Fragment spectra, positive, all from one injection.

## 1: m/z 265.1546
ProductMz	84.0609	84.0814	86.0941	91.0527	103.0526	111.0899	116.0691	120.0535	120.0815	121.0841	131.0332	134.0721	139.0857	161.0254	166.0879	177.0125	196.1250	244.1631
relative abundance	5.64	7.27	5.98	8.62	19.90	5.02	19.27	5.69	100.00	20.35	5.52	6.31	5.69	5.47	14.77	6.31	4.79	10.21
annotation	-	C5H10N+	-	C7H7+	C8H7+	C6H11N2+	C5H10NO2+	-	C8H10N+	-	-	-	C7H11N2O+	-	-	-	-	-
Annotation: Ion C14H21N2O3+, likely [M+H]+ of C14H20N2O3; structure open. Likely class: Carboxylic acids and derivatives. Retention time: 123 s.

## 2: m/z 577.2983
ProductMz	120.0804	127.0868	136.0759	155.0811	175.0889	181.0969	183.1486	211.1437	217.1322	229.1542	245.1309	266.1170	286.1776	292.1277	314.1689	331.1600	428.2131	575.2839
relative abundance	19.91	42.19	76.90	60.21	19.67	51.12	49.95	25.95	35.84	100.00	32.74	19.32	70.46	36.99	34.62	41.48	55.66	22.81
annotation	C8H10N+	C6H11N2O+	C8H10NO+	C7H11N2O2+	-	C9H13N2O2+	C10H19N2O+	C11H19N2O2+	C13H17N2O+	C11H21N2O3+	C19H17+	C17H16NO2+	C18H24NO2+	C14H18N3O4+	C14H24N3O5+	C13H23N4O6+	-	-
Annotation: Ion C27H41N6O8+, likely [M+H]+ of C27H40N6O8; structure open. Likely class: Polypeptides. Retention time: 191 s.

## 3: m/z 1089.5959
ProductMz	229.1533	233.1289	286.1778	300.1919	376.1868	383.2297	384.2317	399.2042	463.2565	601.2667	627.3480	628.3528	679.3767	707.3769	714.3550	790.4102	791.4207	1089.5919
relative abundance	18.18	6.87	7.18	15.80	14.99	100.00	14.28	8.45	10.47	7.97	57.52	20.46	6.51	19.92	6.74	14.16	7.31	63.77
annotation	C11H21N2O3+	C13H17N2O2+	-	-	-	-	-	-	-	-	-	-	-	-	-	-	-	C55H81N10O13+ precursor
Annotation: Ion C55H81N10O13+, likely [M+H]+ of C55H80N10O13; structure open. Likely class: Polypeptides. Retention time: 320 s.
Candidates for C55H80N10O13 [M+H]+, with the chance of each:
  0.50 CCC(C)C(NC(=O)C1CCCN1C(=O)CNC(=O)C1CCCN1C(=O)C(Cc1ccccc1)NC(=O)C1CCCN1C(=O)C(Cc1ccc(O)cc1)NC(=O)C(NC(=O)C(CC(C)C)NC(=O)C(N)CO)C(C)C)C(=O)O
  0.50 none of these

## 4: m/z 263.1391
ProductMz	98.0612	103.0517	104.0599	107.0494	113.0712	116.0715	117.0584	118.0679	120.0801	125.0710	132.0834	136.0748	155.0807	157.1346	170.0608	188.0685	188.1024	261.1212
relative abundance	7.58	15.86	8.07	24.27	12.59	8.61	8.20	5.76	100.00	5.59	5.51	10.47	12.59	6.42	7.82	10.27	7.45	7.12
annotation	-	-	-	C7H7O+	C5H9N2O+	-	-	-	C8H10N+	C6H9N2O+	-	C8H10NO+	C7H11N2O2+	-	-	C11H10NO2+ loss of C3H9NO	-	-
Annotation: Ion C14H19N2O3+, likely [M+H]+ of C14H18N2O3; structure open. Likely class: Carboxylic acids and derivatives. Retention time: 125 s.

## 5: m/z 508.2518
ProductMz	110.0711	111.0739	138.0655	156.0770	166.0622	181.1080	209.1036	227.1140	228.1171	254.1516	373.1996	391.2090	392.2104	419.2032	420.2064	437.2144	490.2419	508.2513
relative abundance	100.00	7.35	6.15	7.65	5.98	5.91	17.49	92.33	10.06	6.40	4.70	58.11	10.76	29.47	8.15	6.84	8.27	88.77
annotation	C5H8N3+	-	C6H8N3O+	-	-	C8H13N4O+	-	-	-	C17H20NO+	-	C18H27N6O4+	-	C19H27N6O5+ loss of C3H7NO2	-	C19H29N6O6+ loss of C3H5NO	C22H32N7O6+ loss of H2O	C22H34N7O7+ precursor
Annotation: Ion C22H34N7O7+, likely [M+H]+ of C22H33N7O7; structure open. Likely class: Polypeptides. Retention time: 136 s.
Candidates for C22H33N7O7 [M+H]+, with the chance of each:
  0.21 CCC(C)C(NC(=O)CNC(=O)C1CCC(=O)N1)C(=O)NC(Cc1cnc[nH]1)C(=O)NC(C)C(=O)O (in silico)
  0.79 none of these

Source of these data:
Species: Staphylococcus aureus
MS platform: impact
This injection: method: positive polarity, MS2; time: 1.0 h; strain: TCH1516; medium: RPMI + 10% LB
Project: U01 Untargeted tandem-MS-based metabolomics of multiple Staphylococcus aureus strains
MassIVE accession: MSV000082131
